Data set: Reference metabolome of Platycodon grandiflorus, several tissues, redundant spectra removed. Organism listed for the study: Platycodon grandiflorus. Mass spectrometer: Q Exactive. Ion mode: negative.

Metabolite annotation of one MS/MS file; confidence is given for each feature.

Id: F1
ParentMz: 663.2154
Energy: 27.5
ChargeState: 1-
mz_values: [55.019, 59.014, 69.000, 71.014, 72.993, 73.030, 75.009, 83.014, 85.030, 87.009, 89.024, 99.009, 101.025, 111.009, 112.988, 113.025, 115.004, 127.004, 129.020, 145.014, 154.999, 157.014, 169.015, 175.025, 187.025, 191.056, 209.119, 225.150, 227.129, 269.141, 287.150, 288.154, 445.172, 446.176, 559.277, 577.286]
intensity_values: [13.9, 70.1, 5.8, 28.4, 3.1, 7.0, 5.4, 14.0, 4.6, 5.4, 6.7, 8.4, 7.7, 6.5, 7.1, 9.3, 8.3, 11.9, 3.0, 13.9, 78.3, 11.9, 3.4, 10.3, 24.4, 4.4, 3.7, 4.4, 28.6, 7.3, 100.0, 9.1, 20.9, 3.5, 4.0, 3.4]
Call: Best ion formula, uncertain: C28H39O18-. Confidence 0.80.
Fragment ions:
  m/z 445.172 C20H29O11-
  m/z 287.150 C14H23O6-
  m/z 269.141 C14H21O5-
  m/z 227.129 C12H19O4-
  m/z 225.150 C13H21O3-
  m/z 191.056 C7H11O6-
  m/z 187.025 C7H7O6-
  m/z 175.025 C6H7O6-
  m/z 157.014 C6H5O5-
  m/z 145.014 C5H5O5-
  m/z 127.004 C5H3O4-
  m/z 115.004 C4H3O4-
  m/z 113.025 C5H5O3-
  m/z 112.988 C4HO4-
  m/z 111.009 C5H3O3-
  m/z 101.025 C4H5O3-
  m/z 99.009 C4H3O3-
  m/z 89.024 C3H5O3-
  m/z 87.009 C3H3O3-
  m/z 85.030 C4H5O2-
  m/z 83.014 C4H3O2-
  m/z 75.009 C2H3O3-
  m/z 73.030 C3H5O2-
  m/z 71.014 C3H3O2-
  m/z 59.014 C2H3O2-
  m/z 55.019 C3H3O-

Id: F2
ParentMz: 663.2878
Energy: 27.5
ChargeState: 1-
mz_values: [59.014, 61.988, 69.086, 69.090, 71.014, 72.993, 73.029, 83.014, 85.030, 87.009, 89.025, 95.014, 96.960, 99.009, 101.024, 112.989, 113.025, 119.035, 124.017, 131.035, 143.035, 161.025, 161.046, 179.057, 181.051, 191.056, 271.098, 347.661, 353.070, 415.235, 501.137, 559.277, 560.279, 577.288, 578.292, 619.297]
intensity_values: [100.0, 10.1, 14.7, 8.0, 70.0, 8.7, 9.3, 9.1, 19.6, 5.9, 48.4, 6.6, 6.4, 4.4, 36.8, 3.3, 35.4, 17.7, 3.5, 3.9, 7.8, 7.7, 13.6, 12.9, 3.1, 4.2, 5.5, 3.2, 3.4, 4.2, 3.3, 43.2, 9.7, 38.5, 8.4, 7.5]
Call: Composition C30H47O16-; not identified further. Confidence 1.00.
Fragment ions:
  m/z 577.288 C27H45O13- (C3H2O3 lost)
  m/z 559.277 C27H43O12- (C3H4O4 lost)
  m/z 415.235 C21H35O8-
  m/z 271.098 C16H15O4-
  m/z 191.056 C7H11O6-
  m/z 179.057 C6H11O6-
  m/z 161.046 C6H9O5-
  m/z 161.025 C9H5O3-
  m/z 143.035 C6H7O4-
  m/z 119.035 C4H7O4-
  m/z 113.025 C5H5O3-
  m/z 101.024 C4H5O3-
  m/z 99.009 C4H3O3-
  m/z 95.014 C5H3O2-
  m/z 89.025 C3H5O3-
  m/z 87.009 C3H3O3-
  m/z 85.030 C4H5O2-
  m/z 83.014 C4H3O2-
  m/z 73.029 C3H5O2-
  m/z 72.993 C2HO3-
  m/z 71.014 C3H3O2-
  m/z 59.014 C2H3O2-

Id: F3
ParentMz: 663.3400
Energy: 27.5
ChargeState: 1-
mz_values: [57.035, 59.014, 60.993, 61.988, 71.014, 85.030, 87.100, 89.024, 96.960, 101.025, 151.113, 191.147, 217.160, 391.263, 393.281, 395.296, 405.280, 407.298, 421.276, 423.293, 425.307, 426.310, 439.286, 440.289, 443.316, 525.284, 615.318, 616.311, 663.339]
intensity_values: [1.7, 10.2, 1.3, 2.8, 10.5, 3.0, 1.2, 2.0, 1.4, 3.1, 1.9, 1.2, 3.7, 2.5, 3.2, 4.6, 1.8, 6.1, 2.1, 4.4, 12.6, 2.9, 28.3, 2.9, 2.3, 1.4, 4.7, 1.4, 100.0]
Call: C35H51O12-; most likely C35H52O12 as [M-H]-. No structure assigned. Confidence 0.92.
Fragment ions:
  m/z 663.339 precursor
  m/z 615.318 C34H47O10- (CH4O2 lost)
  m/z 439.286 C28H39O4-
  m/z 425.307 C28H41O3-
  m/z 421.276 C28H37O3-
  m/z 405.280 C28H37O2-
  m/z 395.296 C27H39O2-
  m/z 393.281 C27H37O2-
  m/z 217.160 C15H21O-
  m/z 151.113 C10H15O-
  m/z 101.025 C4H5O3-
  m/z 89.024 C3H5O3-
  m/z 85.030 C4H5O2-
  m/z 71.014 C3H3O2-
  m/z 60.993 CHO3-
  m/z 59.014 C2H3O2-
  m/z 57.035 C3H5O-

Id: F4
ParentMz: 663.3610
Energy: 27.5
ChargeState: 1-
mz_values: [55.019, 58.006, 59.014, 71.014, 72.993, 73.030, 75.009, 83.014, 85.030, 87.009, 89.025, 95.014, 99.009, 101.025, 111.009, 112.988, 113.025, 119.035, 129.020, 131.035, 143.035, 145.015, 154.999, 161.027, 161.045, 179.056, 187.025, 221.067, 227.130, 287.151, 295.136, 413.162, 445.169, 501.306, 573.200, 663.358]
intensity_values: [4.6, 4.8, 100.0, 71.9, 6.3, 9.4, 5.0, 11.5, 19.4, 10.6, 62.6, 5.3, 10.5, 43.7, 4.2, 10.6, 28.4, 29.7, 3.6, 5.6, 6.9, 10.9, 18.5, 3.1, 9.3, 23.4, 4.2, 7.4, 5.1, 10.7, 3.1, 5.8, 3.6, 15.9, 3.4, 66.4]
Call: C32H55O14-; most likely C32H56O14 as [M-H]-. No structure assigned. Confidence 0.97.
Fragment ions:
  m/z 663.358 precursor
  m/z 287.151 C14H23O6-
  m/z 227.130 C12H19O4-
  m/z 221.067 C8H13O7-
  m/z 187.025 C7H7O6-
  m/z 179.056 C6H11O6-
  m/z 161.045 C6H9O5-
  m/z 145.015 C5H5O5-
  m/z 143.035 C6H7O4-
  m/z 131.035 C5H7O4-
  m/z 119.035 C4H7O4-
  m/z 113.025 C5H5O3-
  m/z 112.988 C4HO4-
  m/z 111.009 C5H3O3-
  m/z 101.025 C4H5O3-
  m/z 99.009 C4H3O3-
  m/z 95.014 C5H3O2-
  m/z 89.025 C3H5O3-
  m/z 87.009 C3H3O3-
  m/z 85.030 C4H5O2-
  m/z 83.014 C4H3O2-
  m/z 75.009 C2H3O3-
  m/z 73.030 C3H5O2-
  m/z 72.993 C2HO3-
  m/z 71.014 C3H3O2-
  m/z 59.014 C2H3O2-
  m/z 55.019 C3H3O-

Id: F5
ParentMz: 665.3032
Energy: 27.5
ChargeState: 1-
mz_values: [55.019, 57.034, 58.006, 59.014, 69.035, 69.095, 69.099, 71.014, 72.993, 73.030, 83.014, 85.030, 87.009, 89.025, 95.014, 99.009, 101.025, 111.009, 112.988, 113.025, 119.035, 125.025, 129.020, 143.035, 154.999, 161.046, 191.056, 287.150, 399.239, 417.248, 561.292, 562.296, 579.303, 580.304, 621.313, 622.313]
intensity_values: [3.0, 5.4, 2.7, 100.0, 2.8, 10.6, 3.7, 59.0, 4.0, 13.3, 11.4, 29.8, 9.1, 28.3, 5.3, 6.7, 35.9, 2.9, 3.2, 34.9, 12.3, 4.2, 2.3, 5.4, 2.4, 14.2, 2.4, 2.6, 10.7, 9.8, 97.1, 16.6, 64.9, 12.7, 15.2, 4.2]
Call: C30H49O16-; most likely C30H50O16 as [M-H]-. No structure assigned. Confidence 0.95.
Fragment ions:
  m/z 621.313 C29H49O14- (CO2 lost)
  m/z 579.303 C27H47O13- (C3H2O3 lost)
  m/z 561.292 C27H45O12- (C3H4O4 lost)
  m/z 399.239 C21H35O7-
  m/z 161.046 C6H9O5-
  m/z 143.035 C6H7O4-
  m/z 125.025 C6H5O3-
  m/z 119.035 C4H7O4-
  m/z 113.025 C5H5O3-
  m/z 101.025 C4H5O3-
  m/z 99.009 C4H3O3-
  m/z 95.014 C5H3O2-
  m/z 89.025 C3H5O3-
  m/z 87.009 C3H3O3-
  m/z 85.030 C4H5O2-
  m/z 83.014 C4H3O2-
  m/z 73.030 C3H5O2-
  m/z 72.993 C2HO3-
  m/z 71.014 C3H3O2-
  m/z 59.014 C2H3O2-
  m/z 57.034 C3H5O-

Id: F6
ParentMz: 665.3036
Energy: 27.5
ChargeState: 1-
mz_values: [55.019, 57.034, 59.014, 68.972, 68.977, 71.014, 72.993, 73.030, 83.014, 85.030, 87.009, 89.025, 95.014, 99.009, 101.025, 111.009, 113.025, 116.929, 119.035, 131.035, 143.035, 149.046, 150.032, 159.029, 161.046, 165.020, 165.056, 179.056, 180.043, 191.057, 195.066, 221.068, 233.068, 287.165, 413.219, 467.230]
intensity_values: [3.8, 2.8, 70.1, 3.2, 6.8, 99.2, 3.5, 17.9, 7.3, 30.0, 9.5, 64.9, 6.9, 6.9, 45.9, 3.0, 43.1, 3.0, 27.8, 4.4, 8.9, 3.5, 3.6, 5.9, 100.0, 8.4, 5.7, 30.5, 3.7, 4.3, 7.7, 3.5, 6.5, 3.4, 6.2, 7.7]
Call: Composition C30H49O16-; not identified further. Confidence 0.99.
Fragment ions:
  m/z 467.230 C24H35O9- (C6H14O7 lost)
  m/z 413.219 C21H33O8-
  m/z 233.068 C9H13O7-
  m/z 195.066 C10H11O4-
  m/z 191.057 C7H11O6-
  m/z 179.056 C6H11O6-
  m/z 165.056 C9H9O3-
  m/z 165.020 C8H5O4-
  m/z 161.046 C6H9O5-
  m/z 143.035 C6H7O4-
  m/z 131.035 C5H7O4-
  m/z 119.035 C4H7O4-
  m/z 113.025 C5H5O3-
  m/z 101.025 C4H5O3-
  m/z 99.009 C4H3O3-
  m/z 95.014 C5H3O2-
  m/z 89.025 C3H5O3-
  m/z 87.009 C3H3O3-
  m/z 85.030 C4H5O2-
  m/z 83.014 C4H3O2-
  m/z 73.030 C3H5O2-
  m/z 71.014 C3H3O2-
  m/z 59.014 C2H3O2-

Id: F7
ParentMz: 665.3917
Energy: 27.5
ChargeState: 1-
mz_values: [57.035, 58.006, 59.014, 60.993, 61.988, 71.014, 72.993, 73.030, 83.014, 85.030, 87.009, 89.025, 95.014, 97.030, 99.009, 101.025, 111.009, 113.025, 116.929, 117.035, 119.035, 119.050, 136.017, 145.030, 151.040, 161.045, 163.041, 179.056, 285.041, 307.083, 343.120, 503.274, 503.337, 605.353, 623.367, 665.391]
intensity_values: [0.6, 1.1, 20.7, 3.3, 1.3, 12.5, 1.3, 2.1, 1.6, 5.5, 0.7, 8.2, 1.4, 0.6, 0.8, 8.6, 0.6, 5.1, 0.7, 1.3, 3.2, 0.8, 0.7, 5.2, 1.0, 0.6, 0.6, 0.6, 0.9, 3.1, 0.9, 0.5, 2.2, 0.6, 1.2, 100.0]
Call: C36H57O11-; most likely C36H58O11 as [M-H]-. No structure assigned. Confidence 0.96.
Fragment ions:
  m/z 665.391 precursor
  m/z 343.120 C19H19O6-
  m/z 307.083 C15H15O7-
  m/z 285.041 C15H9O6-
  m/z 151.040 C8H7O3-
  m/z 145.030 C9H5O2-
  m/z 119.035 C4H7O4-
  m/z 117.035 C8H5O-
  m/z 113.025 C5H5O3-
  m/z 101.025 C4H5O3-
  m/z 95.014 C5H3O2-
  m/z 89.025 C3H5O3-
  m/z 85.030 C4H5O2-
  m/z 83.014 C4H3O2-
  m/z 73.030 C3H5O2-
  m/z 72.993 C2HO3-
  m/z 71.014 C3H3O2-
  m/z 60.993 CHO3-
  m/z 59.014 C2H3O2-

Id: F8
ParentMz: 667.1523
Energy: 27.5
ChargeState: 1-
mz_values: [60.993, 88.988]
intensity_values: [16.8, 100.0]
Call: Best ion formula, uncertain: C29H31O18-. Confidence 0.51.
Fragment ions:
  m/z 88.988 C2HO4-
  m/z 60.993 CHO3-

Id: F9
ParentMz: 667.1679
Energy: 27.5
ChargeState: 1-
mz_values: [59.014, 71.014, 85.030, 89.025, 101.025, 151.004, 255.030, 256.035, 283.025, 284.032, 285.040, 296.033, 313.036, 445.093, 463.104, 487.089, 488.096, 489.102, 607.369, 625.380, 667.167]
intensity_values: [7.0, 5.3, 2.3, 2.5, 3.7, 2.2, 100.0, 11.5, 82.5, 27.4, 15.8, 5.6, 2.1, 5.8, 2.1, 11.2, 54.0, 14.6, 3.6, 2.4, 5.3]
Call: C33H31O15-; most likely C33H32O15 as [M-H]-. No structure assigned. Confidence 0.98.
Candidates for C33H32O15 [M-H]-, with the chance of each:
  COc1cc(C2Oc3cc(-c4cc(=O)c5c(O)cc(OC6OC(COC(C)=O)C(O)C(O)C6O)cc5o4)ccc3OC2CO)ccc1O (in silico): 0.13
  COc1cc(C2Oc3ccc(-c4cc(=O)c5c(O)cc(OC6OC(COC(C)=O)C(O)C(O)C6O)cc5o4)cc3OC2CO)ccc1O (in silico): 0.04
  something else: 0.83
Fragment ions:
  m/z 667.167 precursor
  m/z 488.096 C23H20O12-•
  m/z 487.089 C23H19O12- (C10H12O3 lost)
  m/z 445.093 C25H17O8-
  m/z 285.040 C15H9O6-
  m/z 71.014 C3H3O2-
  m/z 59.014 C2H3O2-

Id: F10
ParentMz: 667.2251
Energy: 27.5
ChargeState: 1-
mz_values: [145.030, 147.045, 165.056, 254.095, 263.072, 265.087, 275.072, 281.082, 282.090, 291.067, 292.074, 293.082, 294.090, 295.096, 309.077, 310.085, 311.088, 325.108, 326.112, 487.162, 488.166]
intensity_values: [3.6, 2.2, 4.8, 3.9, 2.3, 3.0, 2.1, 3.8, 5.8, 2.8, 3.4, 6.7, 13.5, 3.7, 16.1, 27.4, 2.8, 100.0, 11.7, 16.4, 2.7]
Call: C31H39O16-; most likely C31H40O16 as [M-H]-. No structure assigned. Confidence 0.84.
Fragment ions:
  m/z 487.162 C25H27O10- (C6H12O6 lost)
  m/z 325.108 C19H17O5-
  m/z 310.085 C18H14O5-•
  m/z 309.077 C18H13O5-
  m/z 294.090 C18H14O4-•
  m/z 293.082 C18H13O4-
  m/z 165.056 C9H9O3-

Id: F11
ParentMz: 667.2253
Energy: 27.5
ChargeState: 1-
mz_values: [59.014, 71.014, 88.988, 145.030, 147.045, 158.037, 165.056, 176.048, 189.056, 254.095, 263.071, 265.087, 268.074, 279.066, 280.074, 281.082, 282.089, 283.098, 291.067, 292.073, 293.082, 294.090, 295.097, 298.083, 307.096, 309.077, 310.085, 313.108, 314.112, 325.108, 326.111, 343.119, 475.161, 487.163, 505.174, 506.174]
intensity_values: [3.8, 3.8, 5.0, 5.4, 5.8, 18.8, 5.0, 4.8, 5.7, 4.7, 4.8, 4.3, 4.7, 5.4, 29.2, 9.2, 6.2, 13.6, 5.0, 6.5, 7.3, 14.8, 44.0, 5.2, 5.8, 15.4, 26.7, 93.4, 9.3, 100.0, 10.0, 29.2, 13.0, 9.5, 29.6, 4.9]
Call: C31H39O16-; most likely C31H40O16 as [M-H]-. No structure assigned. Confidence 0.99.
Fragment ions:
  m/z 505.174 C25H29O11- (C6H10O5 lost)
  m/z 487.163 C25H27O10- (C6H12O6 lost)
  m/z 475.161 C24H27O10- (C7H12O6 lost)
  m/z 343.119 C19H19O6-
  m/z 325.108 C19H17O5-
  m/z 313.108 C18H17O5-
  m/z 310.085 C18H14O5-•
  m/z 309.077 C18H13O5-
  m/z 295.097 C18H15O4-
  m/z 294.090 C18H14O4-•
  m/z 293.082 C18H13O4-
  m/z 291.067 C18H11O4-
  m/z 283.098 C17H15O4-
  m/z 280.074 C17H12O4-•
  m/z 265.087 C17H13O3-
  m/z 263.071 C17H11O3-
  m/z 189.056 C11H9O3-
  m/z 165.056 C9H9O3-
  m/z 158.037 C10H6O2-•
  m/z 147.045 C9H7O2-
  m/z 145.030 C9H5O2-
  m/z 88.988 C2HO4-

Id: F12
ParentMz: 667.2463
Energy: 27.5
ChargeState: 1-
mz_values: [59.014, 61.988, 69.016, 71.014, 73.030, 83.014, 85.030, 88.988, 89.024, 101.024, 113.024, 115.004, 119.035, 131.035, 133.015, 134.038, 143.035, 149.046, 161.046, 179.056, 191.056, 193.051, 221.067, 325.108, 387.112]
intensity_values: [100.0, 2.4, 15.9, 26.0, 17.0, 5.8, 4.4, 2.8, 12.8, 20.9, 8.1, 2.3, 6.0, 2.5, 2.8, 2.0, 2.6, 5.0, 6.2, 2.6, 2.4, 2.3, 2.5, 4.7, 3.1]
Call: Best ion formula, uncertain: C28H43O18-. Confidence 0.66.
Fragment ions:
  m/z 325.108 C19H17O5-
  m/z 161.046 C6H9O5-
  m/z 149.046 C5H9O5-
  m/z 119.035 C4H7O4-
  m/z 113.024 C5H5O3-
  m/z 101.024 C4H5O3-
  m/z 89.024 C3H5O3-
  m/z 85.030 C4H5O2-
  m/z 83.014 C4H3O2-
  m/z 73.030 C3H5O2-
  m/z 71.014 C3H3O2-
  m/z 59.014 C2H3O2-

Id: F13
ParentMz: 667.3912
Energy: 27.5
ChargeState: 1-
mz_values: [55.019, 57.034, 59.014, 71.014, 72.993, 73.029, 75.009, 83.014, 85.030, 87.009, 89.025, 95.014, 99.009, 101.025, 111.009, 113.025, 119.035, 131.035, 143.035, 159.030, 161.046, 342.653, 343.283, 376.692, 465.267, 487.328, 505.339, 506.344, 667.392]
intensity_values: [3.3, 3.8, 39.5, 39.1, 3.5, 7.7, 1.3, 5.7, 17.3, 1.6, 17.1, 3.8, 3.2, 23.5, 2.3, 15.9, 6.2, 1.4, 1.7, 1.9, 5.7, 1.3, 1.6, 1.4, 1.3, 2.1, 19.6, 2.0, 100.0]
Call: Composition C32H59O14-; not identified further. Confidence 0.98.
Fragment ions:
  m/z 667.392 precursor
  m/z 505.339 C26H49O9- (C6H10O5 lost)
  m/z 487.328 C26H47O8- (C6H12O6 lost)
  m/z 161.046 C6H9O5-
  m/z 159.030 C6H7O5-
  m/z 143.035 C6H7O4-
  m/z 119.035 C4H7O4-
  m/z 113.025 C5H5O3-
  m/z 111.009 C5H3O3-
  m/z 101.025 C4H5O3-
  m/z 99.009 C4H3O3-
  m/z 95.014 C5H3O2-
  m/z 89.025 C3H5O3-
  m/z 87.009 C3H3O3-
  m/z 85.030 C4H5O2-
  m/z 83.014 C4H3O2-
  m/z 73.029 C3H5O2-
  m/z 72.993 C2HO3-
  m/z 71.014 C3H3O2-
  m/z 59.014 C2H3O2-
  m/z 57.034 C3H5O-
  m/z 55.019 C3H3O-

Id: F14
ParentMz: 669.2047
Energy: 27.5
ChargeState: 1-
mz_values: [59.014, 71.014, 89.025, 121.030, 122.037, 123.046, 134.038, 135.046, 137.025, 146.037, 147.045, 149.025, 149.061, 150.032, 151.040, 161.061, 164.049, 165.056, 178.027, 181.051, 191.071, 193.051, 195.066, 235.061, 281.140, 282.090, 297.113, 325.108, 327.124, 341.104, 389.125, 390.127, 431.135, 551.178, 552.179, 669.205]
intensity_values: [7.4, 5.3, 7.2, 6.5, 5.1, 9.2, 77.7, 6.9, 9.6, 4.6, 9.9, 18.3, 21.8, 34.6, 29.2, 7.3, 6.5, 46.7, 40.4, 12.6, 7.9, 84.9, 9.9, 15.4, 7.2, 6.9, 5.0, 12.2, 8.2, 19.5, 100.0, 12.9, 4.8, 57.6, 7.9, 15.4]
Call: C30H37O17-; most likely C30H38O17 as [M-H]-. No structure assigned. Confidence 0.85.
Fragment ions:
  m/z 669.205 precursor
  m/z 551.178 C26H31O13- (C4H6O4 lost)
  m/z 431.135 C22H23O9-
  m/z 389.125 C20H21O8-
  m/z 341.104 C19H17O6-
  m/z 327.124 C19H19O5-
  m/z 281.140 C15H21O5-
  m/z 235.061 C12H11O5-
  m/z 195.066 C10H11O4-
  m/z 193.051 C10H9O4-
  m/z 191.071 C11H11O3-
  m/z 181.051 C9H9O4-
  m/z 178.027 C9H6O4-•
  m/z 165.056 C9H9O3-
  m/z 161.061 C10H9O2-
  m/z 151.040 C8H7O3-
  m/z 150.032 C8H6O3-•
  m/z 149.061 C9H9O2-
  m/z 149.025 C8H5O3-
  m/z 147.045 C9H7O2-
  m/z 137.025 C7H5O3-
  m/z 135.046 C8H7O2-
  m/z 134.038 C8H6O2-•
  m/z 123.046 C7H7O2-
  m/z 121.030 C7H5O2-
  m/z 89.025 C3H5O3-
  m/z 71.014 C3H3O2-
  m/z 59.014 C2H3O2-

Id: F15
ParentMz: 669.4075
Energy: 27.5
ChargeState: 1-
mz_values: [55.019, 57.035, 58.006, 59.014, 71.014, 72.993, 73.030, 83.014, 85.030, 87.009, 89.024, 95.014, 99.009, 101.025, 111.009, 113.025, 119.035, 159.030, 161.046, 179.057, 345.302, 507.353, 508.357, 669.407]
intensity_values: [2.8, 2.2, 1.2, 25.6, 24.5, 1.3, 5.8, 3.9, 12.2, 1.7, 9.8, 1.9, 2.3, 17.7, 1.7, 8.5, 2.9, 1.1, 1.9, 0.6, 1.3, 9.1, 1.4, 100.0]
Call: C32H61O14-; most likely C32H62O14 as [M-H]-. No structure assigned. Confidence 0.94.
Fragment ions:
  m/z 669.407 precursor
  m/z 345.302 C20H41O4-
  m/z 161.046 C6H9O5-
  m/z 159.030 C6H7O5-
  m/z 119.035 C4H7O4-
  m/z 113.025 C5H5O3-
  m/z 111.009 C5H3O3-
  m/z 101.025 C4H5O3-
  m/z 99.009 C4H3O3-
  m/z 95.014 C5H3O2-
  m/z 89.024 C3H5O3-
  m/z 87.009 C3H3O3-
  m/z 85.030 C4H5O2-
  m/z 83.014 C4H3O2-
  m/z 73.030 C3H5O2-
  m/z 72.993 C2HO3-
  m/z 71.014 C3H3O2-
  m/z 59.014 C2H3O2-
  m/z 57.035 C3H5O-
  m/z 55.019 C3H3O-

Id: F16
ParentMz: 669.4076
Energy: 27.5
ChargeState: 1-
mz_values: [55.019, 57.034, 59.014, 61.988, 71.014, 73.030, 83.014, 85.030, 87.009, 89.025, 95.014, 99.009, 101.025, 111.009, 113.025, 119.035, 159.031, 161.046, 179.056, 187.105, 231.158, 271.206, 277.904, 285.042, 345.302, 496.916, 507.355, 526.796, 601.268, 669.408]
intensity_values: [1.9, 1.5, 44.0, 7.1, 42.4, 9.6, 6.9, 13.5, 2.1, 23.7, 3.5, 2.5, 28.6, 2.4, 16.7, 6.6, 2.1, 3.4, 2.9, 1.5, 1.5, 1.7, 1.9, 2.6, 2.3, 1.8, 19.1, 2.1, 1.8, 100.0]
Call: Composition C32H61O14-; not identified further. Confidence 0.97.
Fragment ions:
  m/z 669.408 precursor
  m/z 507.355 C26H51O9- (C6H10O5 lost)
  m/z 345.302 C20H41O4-
  m/z 285.042 C15H9O6-
  m/z 179.056 C6H11O6-
  m/z 161.046 C6H9O5-
  m/z 159.031 C6H7O5-
  m/z 119.035 C4H7O4-
  m/z 113.025 C5H5O3-
  m/z 111.009 C5H3O3-
  m/z 101.025 C4H5O3-
  m/z 99.009 C4H3O3-
  m/z 95.014 C5H3O2-
  m/z 89.025 C3H5O3-
  m/z 87.009 C3H3O3-
  m/z 85.030 C4H5O2-
  m/z 83.014 C4H3O2-
  m/z 73.030 C3H5O2-
  m/z 71.014 C3H3O2-
  m/z 59.014 C2H3O2-
  m/z 55.019 C3H3O-

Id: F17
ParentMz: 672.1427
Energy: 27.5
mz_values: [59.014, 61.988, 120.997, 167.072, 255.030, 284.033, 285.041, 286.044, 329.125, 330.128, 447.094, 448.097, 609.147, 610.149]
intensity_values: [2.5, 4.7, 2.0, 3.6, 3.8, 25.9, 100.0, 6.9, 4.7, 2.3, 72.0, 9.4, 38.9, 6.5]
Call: Not annotated.

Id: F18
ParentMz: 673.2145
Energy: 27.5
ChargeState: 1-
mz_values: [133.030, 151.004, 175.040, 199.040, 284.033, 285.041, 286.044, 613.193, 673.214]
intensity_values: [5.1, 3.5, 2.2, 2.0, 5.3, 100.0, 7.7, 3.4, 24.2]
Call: C33H37O15-; most likely C33H38O15 as [M-H]-. No structure assigned. Class: Flavonoids. Confidence 0.93.
Fragment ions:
  m/z 673.214 precursor
  m/z 285.041 C15H9O6-
  m/z 133.030 C8H5O2-
